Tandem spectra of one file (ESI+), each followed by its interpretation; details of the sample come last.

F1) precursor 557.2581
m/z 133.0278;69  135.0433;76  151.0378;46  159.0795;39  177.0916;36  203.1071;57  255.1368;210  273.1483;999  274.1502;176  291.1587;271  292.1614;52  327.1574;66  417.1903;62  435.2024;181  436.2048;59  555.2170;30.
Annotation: Likely formula C27H40O12 ([M+H]+, ion C27H41O12+). Confidence 0.94. Elutes at 3.5 min.
Peaks: m/z 435.2024 C23H31O8+ | m/z 291.1587 C17H23O4+ | m/z 273.1483 C17H21O3+ | m/z 255.1368 C17H19O2+ | m/z 203.1071 C13H15O2+ | m/z 135.0433 C8H7O2+ | m/z 133.0278 C8H5O2+

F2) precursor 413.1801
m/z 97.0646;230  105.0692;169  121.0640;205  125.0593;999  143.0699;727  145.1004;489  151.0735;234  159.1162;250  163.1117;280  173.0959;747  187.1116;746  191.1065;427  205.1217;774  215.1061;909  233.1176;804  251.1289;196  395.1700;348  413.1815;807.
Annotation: Composition C20H29O9+; not identified further. Confidence 1.00. Elutes at 3.5 min.
Peaks: m/z 413.1815 C20H29O9+ (precursor) | m/z 395.1700 C20H27O8+ (loss of H2O) | m/z 233.1176 C14H17O3+ | m/z 215.1061 C14H15O2+ | m/z 205.1217 C13H17O2+ | m/z 191.1065 C12H15O2+ | m/z 187.1116 C13H15O+ | m/z 173.0959 C12H13O+ | m/z 163.1117 C11H15O+ | m/z 159.1162 C12H15+ | m/z 145.1004 C11H13+ | m/z 143.0699 C7H11O3+ | m/z 125.0593 C7H9O2+ | m/z 121.0640 C8H9O+ | m/z 105.0692 C8H9+ | m/z 97.0646 C6H9O+

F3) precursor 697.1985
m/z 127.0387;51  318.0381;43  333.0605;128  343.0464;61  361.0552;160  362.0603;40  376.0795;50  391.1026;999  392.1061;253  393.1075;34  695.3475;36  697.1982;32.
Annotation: Likely formula C31H36O18 ([M+H]+, ion C31H37O18+). Confidence 0.97. Elutes at 3.8 min.
Structure candidates for C31H36O18 [M+H]+, most likely first: COc1cc(-c2oc3c(OC)c(O)c(OC)c(OC)c3c(=O)c2OC2OC(COC(=O)CC(C)(O)CC(=O)O)C(O)C(O)C2O)ccc1O 0.26 | other 0.74
Peaks: m/z 697.1982 C31H37O18+ (precursor) | m/z 391.1026 C19H19O9+ | m/z 361.0552 C17H13O9+ | m/z 333.0605 C16H13O8+ | m/z 127.0387 C6H7O3+

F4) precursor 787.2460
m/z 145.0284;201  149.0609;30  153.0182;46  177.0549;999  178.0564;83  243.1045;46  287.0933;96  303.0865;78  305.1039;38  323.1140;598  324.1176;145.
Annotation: Composition C38H43O18+; not identified further. Class: Flavonoids. Confidence 0.98. Elutes at 4.0 min.
Peaks: m/z 303.0865 C16H15O6+ | m/z 177.0549 C10H9O3+ | m/z 153.0182 C7H5O4+ | m/z 145.0284 C9H5O2+

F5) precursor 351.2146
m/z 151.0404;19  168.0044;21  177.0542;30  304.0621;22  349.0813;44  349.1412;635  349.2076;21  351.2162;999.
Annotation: Unassigned. Elutes at 4.2 min.

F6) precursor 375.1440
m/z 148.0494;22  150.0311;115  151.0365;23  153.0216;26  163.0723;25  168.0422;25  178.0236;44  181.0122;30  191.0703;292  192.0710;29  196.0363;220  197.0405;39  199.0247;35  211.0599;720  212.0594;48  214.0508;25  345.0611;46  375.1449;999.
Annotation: Likely formula C20H22O7 ([M+H]+, ion C20H23O7+). Confidence 0.97. Elutes at 4.2 min.
Peaks: m/z 375.1449 C20H23O7+ (precursor) | m/z 211.0599 C10H11O5+ | m/z 196.0363 C9H8O5+• | m/z 191.0703 C11H11O3+ | m/z 181.0122 C8H5O5+ | m/z 150.0311 C8H6O3+•

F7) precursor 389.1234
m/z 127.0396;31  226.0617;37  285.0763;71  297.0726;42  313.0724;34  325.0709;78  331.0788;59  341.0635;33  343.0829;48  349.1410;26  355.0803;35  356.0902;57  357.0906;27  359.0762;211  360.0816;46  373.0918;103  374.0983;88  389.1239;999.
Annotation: Formula C20H20O8, ion [M+H]+. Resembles Artemetin (COc1ccc(-c2oc3cc(OC)c(OC)c(O)c3c(=O)c2OC)cc1OC) but not peak for peak; possibly an isomer. Belongs to Phenylpropanoids and polyketides / Flavonoids. Elutes at 4.2 min.
Peaks: m/z 389.1239 C20H21O8+ (precursor) | m/z 374.0983 C19H18O8+• | m/z 373.0918 C19H17O8+ (loss of CH4) | m/z 359.0762 C18H15O8+ (loss of C2H6) | m/z 356.0902 C19H16O7+• | m/z 355.0803 C19H15O7+ (loss of CH6O) | m/z 325.0709 C18H13O6+ (loss of C2H8O2) | m/z 285.0763 C16H13O5+ | m/z 226.0617 C14H10O3+•

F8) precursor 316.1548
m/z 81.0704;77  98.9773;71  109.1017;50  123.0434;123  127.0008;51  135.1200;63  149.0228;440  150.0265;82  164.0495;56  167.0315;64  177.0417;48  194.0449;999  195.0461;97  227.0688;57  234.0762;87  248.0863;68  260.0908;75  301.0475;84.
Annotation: Composition C18H22NO4+; not identified further. Confidence 0.95. Elutes at 4.2 min.
Peaks: m/z 260.0908 C14H14NO4+ (loss of C4H8) | m/z 234.0762 C12H12NO4+ (loss of C6H10) | m/z 194.0449 C9H8NO4+ | m/z 149.0228 C8H5O3+ | m/z 123.0434 C7H7O2+ | m/z 109.1017 C8H13+ | m/z 81.0704 C6H9+

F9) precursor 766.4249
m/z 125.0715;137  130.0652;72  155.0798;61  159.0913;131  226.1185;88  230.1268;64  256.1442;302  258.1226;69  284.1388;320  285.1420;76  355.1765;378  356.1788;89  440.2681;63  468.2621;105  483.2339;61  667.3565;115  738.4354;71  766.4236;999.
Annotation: Likely formula C38H55N9O8 ([M+H]+, ion C38H56N9O8+). Confidence 0.94. Elutes at 4.3 min.
Peaks: m/z 766.4236 C38H56N9O8+ (precursor) | m/z 667.3565 C33H47N8O7+ (loss of C5H9NO) | m/z 483.2339 C24H31N6O5+ | m/z 355.1765 C19H23N4O3+ | m/z 284.1388 C16H18N3O2+ | m/z 258.1226 C14H16N3O2+ | m/z 256.1442 C15H18N3O+ | m/z 226.1185 C10H16N3O3+ | m/z 159.0913 C10H11N2+ | m/z 155.0798 C5H9N5O+• | m/z 130.0652 C9H8N+ | m/z 125.0715 C6H9N2O+

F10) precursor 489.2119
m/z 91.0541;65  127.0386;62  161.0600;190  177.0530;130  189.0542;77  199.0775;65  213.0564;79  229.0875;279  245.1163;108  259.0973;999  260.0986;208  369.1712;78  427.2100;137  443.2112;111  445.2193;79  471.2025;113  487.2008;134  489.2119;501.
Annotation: Composition C26H33O9+; not identified further. Confidence 0.92. Elutes at 4.3 min.
Peaks: m/z 489.2119 C26H33O9+ (precursor) | m/z 471.2025 C26H31O8+ (loss of H2O) | m/z 427.2100 C25H31O6+ (loss of CH2O3) | m/z 259.0973 C15H15O4+ | m/z 245.1163 C15H17O3+ | m/z 189.0542 C11H9O3+ | m/z 161.0600 C10H9O2+ | m/z 127.0386 C6H7O3+ | m/z 91.0541 C7H7+

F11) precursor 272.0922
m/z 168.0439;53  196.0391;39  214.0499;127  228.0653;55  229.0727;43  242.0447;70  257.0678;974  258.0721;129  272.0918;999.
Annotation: Likely formula C15H13NO4 ([M+H]+, ion C15H14NO4+). Confidence 0.98. Elutes at 4.3 min.
Peaks: m/z 272.0918 C15H14NO4+ (precursor) | m/z 257.0678 C14H11NO4+• | m/z 242.0447 C13H8NO4+ (loss of C2H6) | m/z 228.0653 C13H10NO3+ (loss of C2H4O) | m/z 214.0499 C12H8NO3+ (loss of C3H6O) | m/z 168.0439 C11H6NO+

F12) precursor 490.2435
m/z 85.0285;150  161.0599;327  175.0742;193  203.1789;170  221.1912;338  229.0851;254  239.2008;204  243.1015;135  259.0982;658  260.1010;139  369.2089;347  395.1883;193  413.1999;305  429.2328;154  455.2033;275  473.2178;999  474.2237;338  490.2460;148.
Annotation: Composition C26H36NO8+; not identified further. Confidence 0.99. Elutes at 4.6 min.
Peaks: m/z 490.2460 C26H36NO8+ (precursor) | m/z 473.2178 C26H33O8+ (loss of NH3) | m/z 259.0982 C18H13NO+• | m/z 243.1015 C15H15O3+ | m/z 239.2008 C15H27O2+ | m/z 229.0851 C14H13O3+ | m/z 203.1789 C15H23+ | m/z 161.0599 C10H9O2+ | m/z 85.0285 C4H5O2+

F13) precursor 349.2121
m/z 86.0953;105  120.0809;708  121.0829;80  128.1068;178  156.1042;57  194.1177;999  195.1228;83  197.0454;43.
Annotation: Likely formula C19H28N2O4 ([M+H]+, ion C19H29N2O4+). Class: Carboxylic acids and derivatives. Confidence 1.00. Elutes at 4.7 min.
Structure candidates for C19H28N2O4 [M+H]+, most likely first: CCOC(=O)C(Cc1ccccc1)NC(=O)C(CC(C)C)NC(C)=O (in silico) 0.21 | CCOC(=O)C(Cc1ccccc1)NC(=O)C(NC(C)=O)C(C)CC 0.08 | other 0.71
Peaks: m/z 194.1177 C11H16NO2+ | m/z 128.1068 C7H14NO+ | m/z 120.0809 C8H10N+

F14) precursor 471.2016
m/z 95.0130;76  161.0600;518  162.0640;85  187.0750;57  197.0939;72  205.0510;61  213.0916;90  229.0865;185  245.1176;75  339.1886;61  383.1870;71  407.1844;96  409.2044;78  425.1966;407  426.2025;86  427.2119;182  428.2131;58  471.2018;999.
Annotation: C26H30O8, [M+H]+: Limonin or an isomer (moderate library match). CC1(C)OC2CC(=O)OCC23C1CC(=O)C1(C)C3CCC2(C)C(c3ccoc3)OC(=O)C3OC321. Belongs to Lipids and lipid-like molecules / Prenol lipids. Elutes at 4.8 min.
Peaks: m/z 471.2018 C26H31O8+ (precursor) | m/z 427.2119 C25H31O6+ (loss of CO2) | m/z 425.1966 C25H29O6+ (loss of CH2O2) | m/z 407.1844 C25H27O5+ (loss of CH2O2 + H2O) | m/z 213.0916 C14H13O2+ | m/z 187.0750 C12H11O2+ | m/z 161.0600 C10H9O2+ | m/z 95.0130 C5H3O2+

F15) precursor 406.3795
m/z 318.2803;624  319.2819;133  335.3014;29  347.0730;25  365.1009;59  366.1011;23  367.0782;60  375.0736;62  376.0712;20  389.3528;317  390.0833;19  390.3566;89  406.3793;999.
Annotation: Lipid FA 18:3 amide of spermidine (C25H47N3O, [M+H]+); chains and positions are not fixed. Confidence 0.93. Elutes at 4.9 min.
Peaks: m/z 406.3793 C25H48N3O+ (precursor) | m/z 389.3528 C25H45N2O+ (loss of NH3) | m/z 318.2803 C21H36NO+ (loss of C4H12N2)

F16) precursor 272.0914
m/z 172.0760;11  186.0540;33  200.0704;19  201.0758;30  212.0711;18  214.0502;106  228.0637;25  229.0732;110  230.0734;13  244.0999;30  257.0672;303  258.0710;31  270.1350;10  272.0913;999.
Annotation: Likely formula C15H13NO4 ([M+H]+, ion C15H14NO4+). Confidence 0.97. Elutes at 5.0 min.
Structure candidates for C15H13NO4 [M+H]+, most likely first: 6,8-dimethoxy-3-methyl-9H-carbazole-1,4-dione, COc1cc(OC)c2[nH]c3c(c2c1)C(=O)C(C)=CC3=O 0.10 | 5,7-dimethoxy-3-methyl-9H-carbazole-1,4-dione, COc1cc(OC)c2c3c([nH]c2c1)C(=O)C=C(C)C3=O 0.07 | 3,6-dimethoxy-2-methyl-9H-carbazole-1,4-dione, COC1=C(C)C(=O)c2[nH]c3ccc(OC)cc3c2C1=O 0.04 | 8-hydroxy-3,7-dimethoxy-4-methylindeno[1,2-b]pyridin-5-one, COc1cc2c(cc1O)-c1ncc(OC)c(C)c1C2=O 0.03 | other 0.76
Peaks: m/z 272.0913 C15H14NO4+ (precursor) | m/z 257.0672 C14H11NO4+• | m/z 229.0732 C13H11NO3+• | m/z 214.0502 C12H8NO3+ (loss of C3H6O) | m/z 212.0711 C13H10NO2+ (loss of C2H4O2) | m/z 200.0704 C12H10NO2+ (loss of C3H4O2) | m/z 186.0540 C11H8NO2+ (loss of C4H6O2)

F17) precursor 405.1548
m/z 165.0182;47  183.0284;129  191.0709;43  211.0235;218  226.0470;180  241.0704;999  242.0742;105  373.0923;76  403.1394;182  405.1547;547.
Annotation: Likely formula C21H24O8 ([M+H]+, ion C21H25O8+). Confidence 0.99. Elutes at 5.0 min.
Structure candidates for C21H24O8 [M+H]+, most likely first: Citromitin, COc1ccc(C2CC(=O)c3c(OC)c(OC)c(OC)c(OC)c3O2)cc1OC 0.41 | COc1c(C)cc(C2CC(=O)c3c(OC)c(OC)c(OC)c(OC)c3O2)cc1O 0.05 | COc1ccc(C=CC(=O)c2c(O)c(OC)c(OC)c(OC)c2OC)cc1OC 0.05 | other 0.49
Peaks: m/z 405.1547 C21H25O8+ (precursor) | m/z 241.0704 C11H13O6+ | m/z 226.0470 C10H10O6+• | m/z 211.0235 C9H7O6+ | m/z 191.0709 C11H11O3+ | m/z 183.0284 C8H7O5+ | m/z 165.0182 C8H5O4+

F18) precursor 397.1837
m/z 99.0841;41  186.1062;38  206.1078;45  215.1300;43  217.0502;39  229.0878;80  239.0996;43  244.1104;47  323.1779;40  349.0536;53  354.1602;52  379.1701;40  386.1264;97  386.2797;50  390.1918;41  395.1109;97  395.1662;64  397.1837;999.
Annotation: No annotation. Elutes at 5.1 min.

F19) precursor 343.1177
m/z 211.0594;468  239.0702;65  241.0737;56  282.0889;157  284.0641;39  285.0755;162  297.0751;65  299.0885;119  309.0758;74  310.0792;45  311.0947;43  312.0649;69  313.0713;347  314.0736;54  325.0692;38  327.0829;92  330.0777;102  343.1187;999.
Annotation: Likely formula C19H18O6 ([M+H]+, ion C19H19O6+). Class: Flavonoids. Confidence 0.90. Elutes at 5.4 min.
Structure candidates for C19H18O6 [M+H]+, most likely first: Scutellarein tetramethyl ether, COc1ccc(-c2cc(=O)c3c(OC)c(OC)c(OC)cc3o2)cc1 0.10 | other 0.90
Peaks: m/z 343.1187 C19H19O6+ (precursor) | m/z 313.0713 C17H13O6+ (loss of C2H6) | m/z 309.0758 C18H13O5+ (loss of CH6O) | m/z 297.0751 C17H13O5+ (loss of C2H6O) | m/z 285.0755 C16H13O5+ (loss of C3H6O) | m/z 282.0889 C17H14O4+• | m/z 239.0702 C15H11O3+ | m/z 211.0594 C10H11O5+

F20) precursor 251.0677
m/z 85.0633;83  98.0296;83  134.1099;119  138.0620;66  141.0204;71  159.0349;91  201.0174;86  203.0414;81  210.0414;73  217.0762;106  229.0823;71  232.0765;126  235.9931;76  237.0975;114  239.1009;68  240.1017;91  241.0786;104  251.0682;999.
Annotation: Unknown. Elutes at 5.5 min.

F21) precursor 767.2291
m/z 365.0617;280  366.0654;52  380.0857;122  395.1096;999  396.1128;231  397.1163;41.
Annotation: Composition C40H40NaO14+; not identified further. Class: Flavonoids. Confidence 1.00. Elutes at 5.6 min.
Peaks: m/z 395.1096 C20H20NaO7+ | m/z 380.0857 C19H17NaO7+• | m/z 365.0617 C18H14NaO7+

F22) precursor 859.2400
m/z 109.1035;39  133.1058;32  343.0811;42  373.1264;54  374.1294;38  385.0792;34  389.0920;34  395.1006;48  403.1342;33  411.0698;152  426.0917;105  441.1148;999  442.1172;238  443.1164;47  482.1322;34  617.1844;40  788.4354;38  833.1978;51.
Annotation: Composition C42H44NaO18+; not identified further. Confidence 0.95. Elutes at 5.6 min.
Peaks: m/z 441.1148 C21H22NaO9+ | m/z 426.0917 C20H19NaO9+• | m/z 343.0811 C18H15O7+

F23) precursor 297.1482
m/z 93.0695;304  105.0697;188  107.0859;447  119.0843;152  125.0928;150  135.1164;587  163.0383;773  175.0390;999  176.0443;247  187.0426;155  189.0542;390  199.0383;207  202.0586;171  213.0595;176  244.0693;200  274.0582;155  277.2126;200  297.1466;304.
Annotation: Composition C19H21O3+; not identified further. Confidence 0.99. Elutes at 6.1 min.
Structure candidates for C19H22O4 [M+H-H2O]+, most likely first: Anisocoumarin h, CC(C)=CC(O)CC(C)=CCOc1ccc2ccc(=O)oc2c1 0.30 | other 0.70
Peaks: m/z 297.1466 C19H21O3+ (precursor) | m/z 199.0383 C12H7O3+ (loss of C7H14) | m/z 189.0542 C11H9O3+ | m/z 175.0390 C10H7O3+ | m/z 163.0383 C9H7O3+ | m/z 135.1164 C10H15+ | m/z 107.0859 C8H11+ | m/z 105.0697 C8H9+ | m/z 93.0695 C7H9+

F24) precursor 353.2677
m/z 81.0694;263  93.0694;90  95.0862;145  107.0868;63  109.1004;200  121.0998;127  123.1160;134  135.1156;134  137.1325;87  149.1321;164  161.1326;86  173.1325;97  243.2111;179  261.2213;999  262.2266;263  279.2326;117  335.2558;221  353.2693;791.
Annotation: Composition C21H37O4+; not identified further. Class: Fatty Acyls. Confidence 1.00. Elutes at 6.1 min.
Peaks: m/z 353.2693 C21H37O4+ (precursor) | m/z 279.2326 C18H31O2+ (loss of C3H6O2) | m/z 261.2213 C18H29O+ (loss of C3H8O3) | m/z 243.2111 C18H27+ | m/z 173.1325 C13H17+ | m/z 161.1326 C12H17+ | m/z 149.1321 C11H17+ | m/z 137.1325 C10H17+ | m/z 123.1160 C9H15+ | m/z 109.1004 C8H13+ | m/z 95.0862 C7H11+ | m/z 93.0694 C7H9+ | m/z 81.0694 C6H9+

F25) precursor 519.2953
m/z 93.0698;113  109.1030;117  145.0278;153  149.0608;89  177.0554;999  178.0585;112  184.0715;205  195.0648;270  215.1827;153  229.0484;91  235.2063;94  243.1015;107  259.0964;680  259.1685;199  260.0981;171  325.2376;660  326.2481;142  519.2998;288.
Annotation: Composition C29H43O8+; not identified further. Confidence 0.91. Elutes at 6.4 min.
Peaks: m/z 519.2998 C29H43O8+ (precursor) | m/z 325.2376 C19H33O4+ | m/z 259.1685 C17H23O2+ | m/z 259.0964 C15H15O4+ | m/z 243.1015 C15H15O3+ | m/z 235.2063 C16H27O+ | m/z 229.0484 C13H9O4+ | m/z 195.0648 C10H11O4+ | m/z 177.0554 C10H9O3+ | m/z 145.0278 C9H5O2+ | m/z 93.0698 C7H9+

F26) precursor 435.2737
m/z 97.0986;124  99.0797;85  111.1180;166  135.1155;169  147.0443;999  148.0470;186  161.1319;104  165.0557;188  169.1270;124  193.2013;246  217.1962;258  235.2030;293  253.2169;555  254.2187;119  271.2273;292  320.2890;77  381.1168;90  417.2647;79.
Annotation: Composition C25H39O6+; not identified further. Confidence 0.93. Elutes at 6.5 min.
Peaks: m/z 417.2647 C25H37O5+ (loss of H2O) | m/z 271.2273 C16H31O3+ | m/z 253.2169 C16H29O2+ | m/z 161.1319 C12H17+ | m/z 147.0443 C9H7O2+ | m/z 99.0797 C6H11O+

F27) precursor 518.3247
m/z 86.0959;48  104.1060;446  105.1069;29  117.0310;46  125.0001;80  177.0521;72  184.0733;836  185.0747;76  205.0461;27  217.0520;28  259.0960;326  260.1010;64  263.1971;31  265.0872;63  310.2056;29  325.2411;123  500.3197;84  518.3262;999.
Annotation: Fragments are those of a lysophosphatidylcholine. Mass fits LPC 18:3, C26H48NO7P, as [M+H]+. Elutes at 6.5 min.
Peaks: m/z 518.3262 C26H49NO7P+ (precursor) | m/z 259.0960 C15H15O4+ | m/z 184.0733 C5H15NO4P+ | m/z 125.0001 C2H6O4P+ | m/z 104.1060 C5H14NO+ | m/z 86.0959 C5H12N+

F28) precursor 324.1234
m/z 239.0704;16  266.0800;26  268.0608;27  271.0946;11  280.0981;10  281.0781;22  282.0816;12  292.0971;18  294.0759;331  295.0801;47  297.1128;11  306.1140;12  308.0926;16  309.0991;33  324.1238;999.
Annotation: Composition C19H18NO4+; not identified further. Confidence 1.00. Elutes at 6.5 min.
Peaks: m/z 324.1238 C19H18NO4+ (precursor) | m/z 309.0991 C18H15NO4+• | m/z 308.0926 C18H14NO4+ (loss of CH4) | m/z 294.0759 C17H12NO4+ (loss of C2H6) | m/z 292.0971 C18H14NO3+ (loss of CH4O) | m/z 268.0608 C15H10NO4+ (loss of C4H8) | m/z 266.0800 C16H12NO3+ (loss of C3H6O) | m/z 239.0704 C15H11O3+ (loss of C4H7NO)

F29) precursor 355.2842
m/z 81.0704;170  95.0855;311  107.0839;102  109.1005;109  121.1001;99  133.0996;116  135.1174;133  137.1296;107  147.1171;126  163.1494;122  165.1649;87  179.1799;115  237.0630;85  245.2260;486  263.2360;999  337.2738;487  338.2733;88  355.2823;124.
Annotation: [M+H]+ of C21H38O4. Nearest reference: MG 18:2; the fit is partial. Double-bond position and branching are not determined. Class: monoacylglycerol. Elutes at 6.6 min.
Peaks: m/z 355.2823 C21H39O4+ (precursor) | m/z 337.2738 C21H37O3+ (loss of H2O) | m/z 263.2360 C18H31O+ (loss of C3H8O3) | m/z 245.2260 C18H29+ | m/z 179.1799 C13H23+ | m/z 147.1171 C11H15+ | m/z 135.1174 C10H15+ | m/z 109.1005 C8H13+ | m/z 95.0855 C7H11+ | m/z 81.0704 C6H9+

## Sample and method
Source: Citrus sinensis
MS platform: maXis 4G
Preparation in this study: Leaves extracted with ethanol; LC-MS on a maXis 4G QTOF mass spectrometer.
Study design: Leaf tissue of sweet orange trees from orchards was profiled by untargeted metabolomics. Trees include huanglongbing (greening) affected trees and survivor trees with modest decline.
Run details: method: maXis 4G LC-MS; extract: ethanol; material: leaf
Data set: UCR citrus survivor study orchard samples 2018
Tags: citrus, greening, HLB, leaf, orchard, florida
